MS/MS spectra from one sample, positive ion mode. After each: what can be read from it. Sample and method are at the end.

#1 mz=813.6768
124.998:44 184.072:999[C5H15NO4P+] 185.076:76 813.677:168[C47H94N2O6P+ precursor]
-> Level 3: SM 42:2;O2 | C47H93N2O6P | [M+H]+. Retention time: 15.3 min. Collision energy 20.

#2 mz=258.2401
41.038:754[C3H5+] 42.033:271[C2H4N+] 43.053:238[C3H7+] 43.061:151 44.049:999[C2H6N+] 56.050:109[C3H6N+] 57.070:543[C4H9+] 62.059:550[C2H8NO+ (C13H24O lost)] 64.977:211 71.085:256[C5H11+ (C10H21NO2 lost)] 72.047:113 82.107:34 181.923:34 212.231:189 227.759:34 230.248:562 231.247:173 240.229:158 258.242:132[C15H32NO2+ precursor]
-> Level 3: NAE 13:0 | C15H31NO2 | [M+H]+. Retention time: 15.3 min. Collision energy 20.

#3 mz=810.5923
124.997:62 184.072:999[C5H15NO4P+] 185.075:47 808.579:108 810.593:93[C46H85NO8P+ precursor]
-> [M+H]+ of PC 38:4, C46H84NO8P (rule-based lipid annotation). Retention time: 15.3 min. Collision energy 20.

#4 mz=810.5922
124.998:54[C2H6O4P+] 184.072:999[C5H15NO4P+] 185.076:42 808.578:65 810.589:121[C46H85NO8P+ precursor]
-> PC 38:4, C46H84NO8P, [M+H]+; phosphatidylcholine by its class-specific fragments. Retention time: 15.3 min. Collision energy 20.

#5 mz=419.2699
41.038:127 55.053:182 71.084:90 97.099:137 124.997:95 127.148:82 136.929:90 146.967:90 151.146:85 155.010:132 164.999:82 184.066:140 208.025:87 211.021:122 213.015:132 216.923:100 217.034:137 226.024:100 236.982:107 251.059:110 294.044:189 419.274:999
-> No confident match or formula. Retention time: 15.4 min. Collision energy 20.

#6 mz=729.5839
124.997:85[C4HN2O3+] 184.071:999[C5H15NO4P+] 185.076:68 727.563:34 729.583:190[C41H82N2O6P+ precursor]
-> SM 36:2;O2, C41H81N2O6P, [M+H]+; sphingomyelin by its class-specific fragments. Retention time: 15.3 min. Collision energy 20.

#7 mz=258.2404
41.038:176[C3H5+] 43.017:186[C2H3O+] 43.055:130[C3H7+] 44.049:999[C2H6N+] 49.981:32 57.070:967[C4H9+] 62.059:200[C2H8NO+ (C13H24O lost)] 69.940:32 72.088:193 124.865:32 199.070:49 219.854:32 230.245:883[C14H32NO+ (CO lost)] 231.252:116 238.840:32 240.229:528 242.167:116 258.243:116[C15H32NO2+ precursor]
-> Ion C15H32NO2+, likely [M+H]+ of C15H31NO2; structure open. Estimated probability 0.93. Retention time: 15.3 min. Collision energy 20.
Possible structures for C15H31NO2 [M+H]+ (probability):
- 12% CCCCCCCCCCCCN(C=O)CCO (in silico)
- 88% not listed

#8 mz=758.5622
124.999:34 184.071:999[C5H15NO4P+] 185.075:37 758.562:292[C42H81NO8P+ precursor]
-> Level 3: PC 34:2 | C42H80NO8P | [M+H]+. Retention time: 15.4 min. Collision energy 20.

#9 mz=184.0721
55.053:999[C4H7+ (CH8NO4P lost)] 106.037:158 123.028:158 131.009:158 159.181:158 165.084:158
-> The ion is C5H15NO4P+. May be an in-source fragment. Estimated probability 0.98. Retention time: 15.4 min. Collision energy 20.

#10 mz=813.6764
124.999:65[C2H6O4P+] 184.072:999[C5H15NO4P+] 813.678:204[C47H94N2O6P+ precursor]
-> SM 42:2;O2, C47H93N2O6P, [M+H]+; sphingomyelin by its class-specific fragments. Retention time: 15.3 min. Collision energy 20.

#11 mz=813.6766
125.000:46[C2H6O4P+] 184.071:999[C5H15NO4P+] 185.075:67 813.679:171[C47H94N2O6P+ precursor]
-> [M+H]+ of SM 42:2;O2, C47H93N2O6P (rule-based lipid annotation). Retention time: 15.3 min. Collision energy 20.

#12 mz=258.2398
41.038:764[C3H5+] 43.054:505[C3H7+] 44.049:999[C2H6N+] 57.070:602[C4H9+] 62.060:313[C2H8NO+ (C13H24O lost)] 175.070:54 192.224:54 200.200:331[C12H26NO+ (C3H6O lost)] 215.091:54 230.244:782 231.254:205 231.894:90 240.231:223[C15H30NO+ (H2O lost)]
-> Ion C15H32NO2+, likely [M+H]+ of C15H31NO2; structure open. Estimated probability 0.93. Retention time: 15.3 min. Collision energy 20.
Possible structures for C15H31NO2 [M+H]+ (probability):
- 12% CCCCCCCCCCCCN(C=O)CCO (in silico)
- 88% not listed

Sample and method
Organism or sample type: Homo sapiens
Instrument: Bruker TIMS tof MS
Material: urine
Extract: FASP residue (concentrate)
This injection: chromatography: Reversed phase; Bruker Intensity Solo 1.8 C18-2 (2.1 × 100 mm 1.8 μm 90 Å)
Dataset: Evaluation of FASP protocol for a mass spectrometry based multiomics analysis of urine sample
